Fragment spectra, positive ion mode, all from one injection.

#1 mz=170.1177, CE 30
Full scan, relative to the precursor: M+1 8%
(170.1176) 869 (precursor)
(142.1227) 459 (C8H16NO+)
(135.0804) 427 (C9H11O+)
(125.0962) 967 (C8H13O+)
(124.1122) 417 (C8H14N+)
(107.0856) 848 (C8H11+)
(97.1013) 1000 (C7H13+)
(83.0856) 614 (C6H11+)
(79.0543) 275 (C6H7+)
(55.0546) 307 (C4H7+)
Result: The ion is C9H16NO2+. Estimated probability 1.00. RT = 40 s

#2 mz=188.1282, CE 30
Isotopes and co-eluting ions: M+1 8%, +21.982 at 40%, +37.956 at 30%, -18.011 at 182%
(170.1176) 1000 (C9H16NO2+)
(153.0912) 168 (C9H13O2+)
(152.1068) 77 (C9H14NO+)
(142.1230) 180 (C8H16NO+)
(135.0805) 195 (C9H11O+)
(125.0962) 309 (C8H13O+)
(124.1121) 91 (C8H14N+)
(107.0856) 210 (C8H11+)
(97.1013) 200 (C7H13+)
(83.0855) 88 (C6H11+)
Result: Likely formula C9H17NO3 ([M+H]+, ion C9H18NO3+). Class: Fatty Acyls. Estimated probability 0.98. RT = 40 s.
Ranked candidates for C9H17NO3 [M+H]+: 9-amino-9-oxononanoic acid, NC(=O)CCCCCCCC(=O)O: 0.35; 8-amino-7-oxononanoic acid, CC(N)C(=O)CCCCCC(=O)O: 0.07; 8-amino-2-methyl-8-oxooctanoic acid, CC(CCCCCC(N)=O)C(=O)O: 0.05; not listed: 0.53

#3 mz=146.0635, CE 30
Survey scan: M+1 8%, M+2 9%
(146.0629) 1000 (precursor)
(121.9656) 223
(109.8772) 124
(101.0418) 261 (C5H9S+)
(98.0599) 212 (C5H8NO+)
(87.0260) 537 (C4H7S+)
(82.0651) 602 (C5H8N+)
(65.0055) 140 (CH5OS+)
(61.0108) 654 (C2H5S+)
(55.0545) 556 (C4H7+)
Result: The ion is C6H12NOS+. Estimated probability 0.93. RT = 40 s

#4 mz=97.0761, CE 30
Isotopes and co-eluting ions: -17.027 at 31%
(97.0761) 1000 (precursor)
(82.0527) 36
(69.0449) 71 (C3H5N2+)
(56.0501) 18 (C3H6N+)
Result: The ion is C5H9N2+. Estimated probability 1.00. RT = 41 s.
Ranked candidates: 2-ethyl-1H-imidazole, CCc1ncc[nH]1 as [M+H]+: 0.25; 1,3-dimethylimidazolium, Cn1cc[n+](C)c1 as [M]+: 0.06; not listed: 0.69

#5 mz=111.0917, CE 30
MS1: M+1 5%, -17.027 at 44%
(111.0918) 1000 (precursor)
(96.0685) 30
(70.0652) 118 (C4H8N+)
(65.0389) 15 (C5H5+)
Result: The ion is C6H11N2+. Estimated probability 0.99. RT = 41 s

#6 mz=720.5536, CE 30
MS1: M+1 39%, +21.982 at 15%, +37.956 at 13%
(579.5347) 1000 (C37H71O4+)
(296.2944) 49 (C19H38NO+)
(253.2522) 45 (C17H33O+)
(109.1011) 54 (C8H13+)
(95.0854) 100 (C7H11+)
(85.1012) 81 (C6H13+)
(83.0854) 44 (C6H11+)
(81.0700) 65 (C6H9+)
(71.0856) 108 (C5H11+)
(57.0703) 123 (C4H9+)
Result: [M+H]+ of PE 34:0, C39H78NO8P (rule-based lipid annotation). RT = 41 s

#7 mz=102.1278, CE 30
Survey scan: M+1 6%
(102.1278) 1000 (precursor)
(74.0965) 171 (C4H12N+)
(72.0809) 30 (C4H10N+)
(58.0654) 69 (C3H8N+)
(56.0498) 9
Result: Likely formula C6H15N ([M+H]+, ion C6H16N+). Class: Organonitrogen compounds. Estimated probability 0.92. RT = 43 s.
Ranked candidates for C6H15N [M+H]+: Triethylamine, CCN(CC)CC: 0.45; not listed: 0.55

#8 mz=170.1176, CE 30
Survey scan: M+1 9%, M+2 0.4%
(170.1175) 866 (precursor)
(142.1227) 447 (C8H16NO+)
(135.0805) 441 (C9H11O+)
(125.0962) 999 (C8H13O+)
(124.1122) 435 (C8H14N+)
(107.0856) 866 (C8H11+)
(97.1013) 1000 (C7H13+)
(83.0856) 616 (C6H11+)
(79.0543) 288 (C6H7+)
(55.0546) 321 (C4H7+)
Result: The ion is C9H16NO2+. Estimated probability 1.00. RT = 43 s

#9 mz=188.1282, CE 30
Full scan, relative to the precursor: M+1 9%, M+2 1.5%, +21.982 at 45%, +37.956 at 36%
(170.1177) 1000 (C9H16NO2+)
(153.0914) 169 (C9H13O2+)
(152.1073) 49 (C9H14NO+)
(142.1228) 185 (C8H16NO+)
(135.0804) 189 (C9H11O+)
(125.0962) 285 (C8H13O+)
(124.1125) 98 (C8H14N+)
(107.0856) 207 (C8H11+)
(97.1012) 178 (C7H13+)
(83.0857) 99 (C6H11+)
Result: Likely formula C9H17NO3 ([M+H]+, ion C9H18NO3+). Class: Fatty Acyls. Estimated probability 0.98. RT = 43 s.
Ranked candidates for C9H17NO3 [M+H]+: 9-amino-9-oxononanoic acid, NC(=O)CCCCCCCC(=O)O: 0.35; 8-amino-7-oxononanoic acid, CC(N)C(=O)CCCCCC(=O)O: 0.07; 8-amino-2-methyl-8-oxooctanoic acid, CC(CCCCCC(N)=O)C(=O)O: 0.05; not listed: 0.53

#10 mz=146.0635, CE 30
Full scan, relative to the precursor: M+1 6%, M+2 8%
(146.0634) 1000 (precursor)
(122.9699) 195
(101.0422) 319 (C5H9S+)
(98.0601) 296 (C5H8NO+)
(87.0267) 333 (C4H7S+)
(82.0652) 637 (C5H8N+)
(65.0058) 202 (CH5OS+)
(61.0109) 864 (C2H5S+)
(55.0546) 353 (C4H7+)
Result: The ion is C6H12NOS+. Estimated probability 0.93. RT = 44 s

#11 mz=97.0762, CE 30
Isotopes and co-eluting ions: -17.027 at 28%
(97.0761) 1000 (precursor)
(82.0528) 26
(69.0448) 70 (C3H5N2+)
(56.0498) 28 (C3H6N+)
Result: The ion is C5H9N2+. Estimated probability 1.00. RT = 44 s

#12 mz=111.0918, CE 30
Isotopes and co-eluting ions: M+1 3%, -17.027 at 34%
(111.0918) 1000 (precursor)
(96.0681) 47
(93.0450) 12
(70.0653) 97 (C4H8N+)
Result: The ion is C6H11N2+. Estimated probability 0.99. RT = 45 s

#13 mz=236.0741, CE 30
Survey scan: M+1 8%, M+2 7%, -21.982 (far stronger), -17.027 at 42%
(219.0477) 1000 (C12H11O2S+)
(141.0008) 123 (C6H5O2S+)
Result: C12H10O2S, seen as [M+NH4]+; assigned to Diphenylsulfone, O=S(=O)(c1ccccc1)c1ccccc1. Class: Benzene and substituted derivatives. Estimated probability 0.95. RT = 45 s.
Ranked candidates for C12H10O2S [M+NH4]+: Diphenylsulfone, O=S(=O)(c1ccccc1)c1ccccc1: 0.95; not listed: 0.05

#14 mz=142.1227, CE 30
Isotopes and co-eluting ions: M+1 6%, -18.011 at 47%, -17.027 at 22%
(142.1227) 750 (precursor)
(125.0965) 600 (C8H13O+)
(113.9636) 588
(97.1015) 1000 (C7H13+)
(96.0801) 494 (C6H10N+)
(96.0532) 531
(83.0854) 634 (C6H11+)
(70.0652) 666 (C4H8N+)
Result: The ion is C8H16NO+. Estimated probability 1.00. RT = 45 s.
Ranked candidates for C8H17NO2 [M+H-H2O]+: Pregabalin, CC(C)CC(CN)CC(=O)O: 0.18; 3-aminooctanoic acid, CCCCCC(N)CC(=O)O: 0.03; not listed: 0.79

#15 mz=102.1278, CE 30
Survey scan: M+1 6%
(102.1278) 1000 (precursor)
(74.0965) 184 (C4H12N+)
(72.0810) 27 (C4H10N+)
(58.0655) 80 (C3H8N+)
(56.0497) 9
Result: Likely formula C6H15N ([M+H]+, ion C6H16N+). Class: Organonitrogen compounds. Estimated probability 0.92. RT = 46 s.
Ranked candidates for C6H15N [M+H]+: Triethylamine, CCN(CC)CC: 0.45; not listed: 0.55

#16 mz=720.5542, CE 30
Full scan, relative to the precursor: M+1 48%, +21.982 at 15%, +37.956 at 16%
(579.5348) 1000 (C37H71O4+)
(296.2944) 80 (C19H38NO+)
(109.1012) 98 (C8H13+)
(97.1013) 73 (C7H13+)
(95.0856) 160 (C7H11+)
(85.1014) 140 (C6H13+)
(83.0856) 85 (C6H11+)
(81.0701) 91 (C6H9+)
(71.0857) 264 (C5H11+)
(57.0702) 235 (C4H9+)
Result: Level 3: PE 34:0 | C39H78NO8P | [M+H]+. RT = 46 s

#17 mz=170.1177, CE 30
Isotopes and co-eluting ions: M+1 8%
(170.1175) 824 (precursor)
(142.1228) 455 (C8H16NO+)
(135.0805) 445 (C9H11O+)
(125.0962) 1000 (C8H13O+)
(124.1122) 381 (C8H14N+)
(107.0856) 828 (C8H11+)
(97.1013) 979 (C7H13+)
(83.0856) 615 (C6H11+)
(79.0542) 275 (C6H7+)
(55.0546) 314 (C4H7+)
Result: The ion is C9H16NO2+. Estimated probability 1.00. RT = 46 s

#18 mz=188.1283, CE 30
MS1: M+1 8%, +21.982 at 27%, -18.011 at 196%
(170.1177) 1000 (C9H16NO2+)
(153.0912) 180 (C9H13O2+)
(152.1071) 45 (C9H14NO+)
(142.1226) 210 (C8H16NO+)
(135.0806) 195 (C9H11O+)
(125.0962) 253 (C8H13O+)
(124.1123) 109 (C8H14N+)
(107.0856) 247 (C8H11+)
(97.1013) 187 (C7H13+)
(83.0857) 90 (C6H11+)
Result: Likely formula C9H17NO3 ([M+H]+, ion C9H18NO3+). Class: Fatty Acyls. Estimated probability 0.98. RT = 47 s.
Ranked candidates for C9H17NO3 [M+H]+: 9-amino-9-oxononanoic acid, NC(=O)CCCCCCCC(=O)O: 0.35; 8-amino-7-oxononanoic acid, CC(N)C(=O)CCCCCC(=O)O: 0.07; 8-amino-2-methyl-8-oxooctanoic acid, CC(CCCCCC(N)=O)C(=O)O: 0.05; not listed: 0.53

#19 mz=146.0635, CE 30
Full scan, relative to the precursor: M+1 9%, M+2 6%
(146.0628) 1000 (precursor)
(122.9698) 163
(121.9659) 179
(101.0420) 537 (C5H9S+)
(98.0600) 249 (C5H8NO+)
(87.0261) 243 (C4H7S+)
(82.0651) 254 (C5H8N+)
(81.0336) 137 (C5H5O+)
(61.0109) 643 (C2H5S+)
(55.0545) 606 (C4H7+)
Result: The ion is C6H12NOS+. Estimated probability 0.93. RT = 47 s

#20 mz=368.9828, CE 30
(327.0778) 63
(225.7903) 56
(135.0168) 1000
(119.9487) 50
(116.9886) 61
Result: Unknown. RT = 47 s

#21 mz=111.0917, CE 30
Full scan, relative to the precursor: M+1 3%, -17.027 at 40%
(111.0917) 1000 (precursor)
(96.0683) 26
(83.0601) 15 (C4H7N2+)
(82.9629) 12
(74.9286) 12
(71.9049) 12
(70.0653) 113 (C4H8N+)
(60.9311) 12
Result: The ion is C6H11N2+. Estimated probability 1.00. RT = 48 s

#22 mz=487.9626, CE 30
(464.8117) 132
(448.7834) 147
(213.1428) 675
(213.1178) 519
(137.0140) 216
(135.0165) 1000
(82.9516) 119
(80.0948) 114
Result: Not annotated. RT = 48 s

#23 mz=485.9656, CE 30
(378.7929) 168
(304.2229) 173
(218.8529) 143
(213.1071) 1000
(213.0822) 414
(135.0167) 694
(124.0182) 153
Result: Unassigned. RT = 48 s

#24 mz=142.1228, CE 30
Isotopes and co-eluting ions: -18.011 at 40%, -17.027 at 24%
(142.1228) 1000 (precursor)
(125.0952) 753
(113.9639) 730
(97.1012) 665 (C7H13+)
(83.0856) 642 (C6H11+)
(70.0654) 859 (C4H8N+)
(59.0908) 660
Result: The ion is C8H16NO+. Estimated probability 0.99. RT = 49 s.
Ranked candidates for C8H17NO2 [M+H-H2O]+: Pregabalin, CC(C)CC(CN)CC(=O)O: 0.14; not listed: 0.86

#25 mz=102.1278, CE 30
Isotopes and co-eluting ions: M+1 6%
(102.1278) 1000 (precursor)
(74.0965) 169 (C4H12N+)
(72.0808) 27 (C4H10N+)
(58.0654) 66 (C3H8N+)
(56.0499) 10
Result: Likely formula C6H15N ([M+H]+, ion C6H16N+). Class: Organonitrogen compounds. Estimated probability 0.92. RT = 49 s.
Ranked candidates for C6H15N [M+H]+: Triethylamine, CCN(CC)CC: 0.45; not listed: 0.55

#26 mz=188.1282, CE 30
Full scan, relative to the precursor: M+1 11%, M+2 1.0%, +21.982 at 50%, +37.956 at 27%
(170.1176) 1000 (C9H16NO2+)
(153.0910) 166 (C9H13O2+)
(152.1069) 46 (C9H14NO+)
(142.1228) 243 (C8H16NO+)
(135.0803) 194 (C9H11O+)
(125.0963) 256 (C8H13O+)
(124.1120) 99 (C8H14N+)
(107.0856) 208 (C8H11+)
(97.1013) 173 (C7H13+)
(83.0856) 72 (C6H11+)
Result: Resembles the [M+H]+ spectrum of Azelaic acid (O=C(O)CCCCCCCC(=O)O, m/z 189.1121); the precursor differs by +HN -O. Formula C9H17NO3, [M+H]+. Reads as O replaced by NH (such as acid to amide). The formula is firmer than the structure. RT = 50 s

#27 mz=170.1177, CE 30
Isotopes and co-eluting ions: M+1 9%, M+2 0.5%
(170.1174) 844 (precursor)
(142.1228) 450 (C8H16NO+)
(135.0804) 440 (C9H11O+)
(125.0962) 964 (C8H13O+)
(124.1122) 394 (C8H14N+)
(107.0856) 822 (C8H11+)
(97.1013) 1000 (C7H13+)
(83.0856) 634 (C6H11+)
(79.0543) 273 (C6H7+)
(55.0546) 315 (C4H7+)
Result: The ion is C9H16NO2+. Estimated probability 1.00. RT = 50 s

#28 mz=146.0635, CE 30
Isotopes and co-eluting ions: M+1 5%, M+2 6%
(146.0632) 854 (precursor)
(122.9696) 222
(101.0419) 785 (C5H9S+)
(98.0597) 250 (C5H8NO+)
(87.0263) 611 (C4H7S+)
(82.0654) 533 (C5H8N+)
(81.0337) 156 (C5H5O+)
(65.0055) 217 (CH5OS+)
(61.0108) 1000 (C2H5S+)
(55.0545) 658 (C4H7+)
Result: The ion is C6H12NOS+. Estimated probability 0.93. RT = 50 s

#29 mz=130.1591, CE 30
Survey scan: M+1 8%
(130.1591) 1000 (precursor)
(84.0444) 181
(74.0965) 254 (C4H12N+)
(57.0702) 218 (C4H9+)
Result: The ion is C8H20N+. Class: Organonitrogen compounds. Estimated probability 1.00. RT = 50 s

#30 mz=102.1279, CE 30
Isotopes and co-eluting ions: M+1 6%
(102.1278) 1000 (precursor)
(74.0965) 181 (C4H12N+)
(72.0808) 34 (C4H10N+)
(58.0654) 76 (C3H8N+)
Result: Likely formula C6H15N ([M+H]+, ion C6H16N+). Class: Organonitrogen compounds. Estimated probability 0.92. RT = 53 s.
Ranked candidates for C6H15N [M+H]+: Triethylamine, CCN(CC)CC: 0.45; not listed: 0.55

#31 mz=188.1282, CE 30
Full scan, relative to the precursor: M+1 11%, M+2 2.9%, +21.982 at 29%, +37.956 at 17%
(170.1176) 1000 (C9H16NO2+)
(153.0912) 190 (C9H13O2+)
(152.1069) 63 (C9H14NO+)
(142.1227) 217 (C8H16NO+)
(135.0806) 181 (C9H11O+)
(125.0962) 281 (C8H13O+)
(124.1120) 114 (C8H14N+)
(107.0857) 228 (C8H11+)
(97.1013) 185 (C7H13+)
(83.0854) 80 (C6H11+)
Result: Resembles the [M+H]+ spectrum of Azelaic acid (O=C(O)CCCCCCCC(=O)O, m/z 189.1121); the precursor differs by +HN -O. So [M+H]+ of C9H17NO3. Likely change: O replaced by NH (such as acid to amide). The link is tentative. RT = 53 s

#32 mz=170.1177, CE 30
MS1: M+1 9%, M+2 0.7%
(170.1176) 865 (precursor)
(142.1228) 444 (C8H16NO+)
(135.0804) 458 (C9H11O+)
(125.0962) 965 (C8H13O+)
(124.1121) 412 (C8H14N+)
(107.0856) 798 (C8H11+)
(97.1013) 1000 (C7H13+)
(83.0856) 642 (C6H11+)
(79.0543) 286 (C6H7+)
(55.0546) 309 (C4H7+)
Result: The ion is C9H16NO2+. Estimated probability 1.00. RT = 54 s

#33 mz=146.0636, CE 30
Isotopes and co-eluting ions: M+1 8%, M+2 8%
(146.0633) 1000 (precursor)
(122.9705) 177
(121.9667) 188
(101.0422) 455 (C5H9S+)
(98.0604) 241 (C5H8NO+)
(87.0266) 479 (C4H7S+)
(82.0653) 640 (C5H8N+)
(65.9737) 111
(61.0109) 474 (C2H5S+)
(55.0547) 526 (C4H7+)
Result: The ion is C6H12NOS+. Estimated probability 0.93. RT = 54 s

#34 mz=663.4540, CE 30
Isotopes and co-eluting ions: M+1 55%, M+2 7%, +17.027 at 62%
(663.4548) 247 (precursor)
(607.3914) 588 (C38H56O4P+)
(551.3287) 646 (C34H48O4P+)
(495.2661) 1000 (C30H40O4P+)
(439.2037) 476 (C26H32O4P+)
(383.1407) 195 (C22H24O4P+)
(327.0793) 53
(215.8175) 23
(57.0702) 66
(55.0270) 25
Result: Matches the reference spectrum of Tris(2,4-di-tert-butylphenyl)phosphate. Formula C42H63O4P, ion [M+H]+, structure CC(C)(C)c1ccc(OP(=O)(Oc2ccc(C(C)(C)C)cc2C(C)(C)C)Oc2ccc(C(C)(C)C)cc2C(C)(C)C)c(C(C)(C)C)c1. RT = 55 s

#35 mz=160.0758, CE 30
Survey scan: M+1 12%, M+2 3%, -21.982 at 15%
(160.0759) 1000
(145.0523) 431 (C9H7NO+•)
(142.9960) 163
(132.0809) 130 (C9H10N+)
(130.0653) 74 (C9H8N+)
(128.0497) 123 (C9H6N+)
(117.0575) 149 (C8H7N+•)
(105.0450) 103
(95.0493) 244 (C6H7O+)
(53.0390) 65 (C4H5+)
Result: The ion is C10H10NO+. Estimated probability 0.99. RT = 56 s

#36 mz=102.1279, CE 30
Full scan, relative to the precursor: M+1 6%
(102.1279) 1000 (precursor)
(74.0965) 174 (C4H12N+)
(72.0810) 30 (C4H10N+)
(58.0655) 70 (C3H8N+)
Result: Likely formula C6H15N ([M+H]+, ion C6H16N+). Class: Organonitrogen compounds. Estimated probability 0.92. RT = 57 s.
Ranked candidates for C6H15N [M+H]+: Triethylamine, CCN(CC)CC: 0.45; not listed: 0.55

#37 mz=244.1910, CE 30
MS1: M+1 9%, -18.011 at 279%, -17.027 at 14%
(226.1804) 467 (C13H24NO2+)
(209.1539) 329 (C13H21O2+)
(181.1587) 875 (C12H21O+)
(163.1482) 1000 (C12H19+)
(121.1012) 401 (C9H13+)
(107.0855) 326 (C8H11+)
(97.1013) 621 (C7H13+)
(95.0857) 377 (C7H11+)
(83.0856) 664 (C6H11+)
(81.0700) 588 (C6H9+)
Result: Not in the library, but it fragments like Brassylic acid (O=C(O)CCCCCCCCCCCC(=O)O) offset by -0.9840 = +HN -O. Ion C13H26NO3+, neutral C13H25NO3. Probably O replaced by NH (such as acid to amide); the site is not known. Treat the relationship as a lead only. RT = 57 s

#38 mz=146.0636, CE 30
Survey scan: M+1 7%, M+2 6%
(146.0632) 1000 (precursor)
(122.9695) 179
(101.0418) 563 (C5H9S+)
(98.0597) 420 (C5H8NO+)
(87.0262) 475 (C4H7S+)
(82.0649) 480 (C5H8N+)
(75.0263) 127 (C3H7S+)
(65.0055) 194 (CH5OS+)
(61.0108) 522 (C2H5S+)
(55.0545) 649 (C4H7+)
Result: The ion is C6H12NOS+. Class: Sulfoxides. Estimated probability 1.00. RT = 57 s

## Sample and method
Organism: Arabidopsis thaliana
Instrument: Thermo Q Exactive HF hybrid Orbitrap
Sample: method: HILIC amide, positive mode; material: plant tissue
Study: Arabidopsis Nit1 knockout metabolomics
Accession: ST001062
